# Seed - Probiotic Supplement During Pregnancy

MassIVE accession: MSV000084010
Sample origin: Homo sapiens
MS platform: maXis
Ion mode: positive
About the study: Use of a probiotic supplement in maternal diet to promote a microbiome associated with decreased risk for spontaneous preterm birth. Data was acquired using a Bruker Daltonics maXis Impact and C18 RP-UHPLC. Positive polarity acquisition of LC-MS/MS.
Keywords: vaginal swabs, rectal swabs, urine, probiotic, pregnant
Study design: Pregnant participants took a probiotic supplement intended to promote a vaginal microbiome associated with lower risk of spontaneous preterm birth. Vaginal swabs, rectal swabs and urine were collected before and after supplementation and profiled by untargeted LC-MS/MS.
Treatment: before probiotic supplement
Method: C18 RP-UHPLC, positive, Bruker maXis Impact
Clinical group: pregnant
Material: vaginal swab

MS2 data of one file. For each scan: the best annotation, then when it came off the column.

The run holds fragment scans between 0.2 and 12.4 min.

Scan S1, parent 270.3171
102.130: 4 = C6H16N+ loss of C12H24, 105.035: 1, 149.061: 2, 184.208: 3 = C12H26N+ loss of C6H14, 186.223: 35 = C12H28N+ loss of C6H12, 187.226: 5,
270.317: 100 = precursor
Assignment: The ion is C18H40N+. Class: Organonitrogen compounds. Estimated probability 1.00. Retention time: 371 s.

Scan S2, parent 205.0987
115.056: 21 = C9H7+ loss of C2H6N2O2, 118.067: 100 = C8H8N+ (piece *c1c[nH]c2ccccc12), 130.067: 13 = C9H8N+ indolylmethyl (quinolinium), 132.082: 31 = C9H10N+ (piece *Cc1c[nH]c2ccccc12), 142.067: 22 = C10H8N+ loss of CH5NO2, 143.074: 38,
144.082: 50 = C10H10N+ loss of CH3NO2, 146.062: 85 = C9H8NO+ loss of C2H5NO, 159.093: 23 = C10H11N2+ tryptophan immonium, 170.062: 17 = C11H8NO+ loss of H2O + NH3
Assignment: Putatively Tryptophan (C11H12N2O2, [M+H]+): c1[nH]c2ccccc2c1CC(N)C(=O)O. Retention time: 57 s.

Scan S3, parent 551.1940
105.036: 12 = C7H5O+, 149.062: 100 = C9H9O2+, 150.065: 10, 193.087: 7 = C11H13O3+
Assignment: The ion is C30H31O10+. Class: Benzene and substituted derivatives. Estimated probability 0.99. Retention time: 404 s.

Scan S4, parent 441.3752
95.088: 5 = C7H11+, 123.118: 4 = C9H15+, 135.119: 7 = C10H15+, 149.099: 10 = C10H13O+, 177.165: 5 = C13H21+, 189.167: 4 = C14H21+,
233.192: 6 = C16H25O+, 235.173: 5 = C15H23O2+, 287.240: 12 = C20H31O+ loss of C10H18O, 441.375: 100 = precursor
Assignment: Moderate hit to 11-oxo-alpha-amyrin, CC1CCC2(C)CCC3(C)C(=CC(=O)C4C5(C)CCC(O)C(C)(C)C5CCC43C)C2C1C; C30H48O2 as [M+H]+. The formula is firmer than the structure. Retention time: 539 s.

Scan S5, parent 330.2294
86.098: 6 = C5H12N+, 93.073: 6 = C7H9+, 149.061: 7 = C9H9O2+ loss of C8H23NO3, 180.141: 6 = C11H18NO+ loss of C6H14O4, 210.150: 6 = C12H20NO2+ loss of C5H12O3, 256.227: 6 = C15H30NO2+ loss of C2H2O3,
266.213: 53 = C16H28NO2+ loss of CH2O2 + H2O, 267.217: 8, 284.223: 100 = C16H30NO3+ loss of CH2O2, 285.228: 21
Assignment: C17H32NO5+; most likely C17H31NO5 as [M+H]+. No structure assigned. Estimated probability 0.78. Retention time: 219 s.

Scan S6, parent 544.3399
86.098: 7 = C5H12N+, 146.984: 100 = C2H5NaO4P+, 184.077: 11, 339.292: 87, 340.292: 17, 361.275: 7,
459.247: 12, 485.265: 69 = C23H43NaO7P+ loss of C3H9N, 486.266: 14, 544.336: 33
Assignment: C26H52NNaO7P+; most likely C26H52NO7P as [M+Na]+. No structure assigned. Class: Glycerophospholipids. Estimated probability 0.96. Retention time: 395 s.

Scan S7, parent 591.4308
411.366: 100 = C29H47O+ loss of C6H12O6, 412.368: 35, 413.372: 5, 429.377: 4 = C29H49O2+ loss of C6H10O5, 589.431: 23
Assignment: C35H59O7+; most likely C35H58O7 as [M+H]+. No structure assigned. Estimated probability 0.95. Retention time: 480 s.
Chance of each structure for C35H58O7 [M+H]+: CCC(CCC(C)C1CCC2C3C(=O)C=C4CC(OC5OC(CO)C(O)C(O)C5O)CCC4(C)C3CCC12C)C(C)C 0.47; not listed 0.53
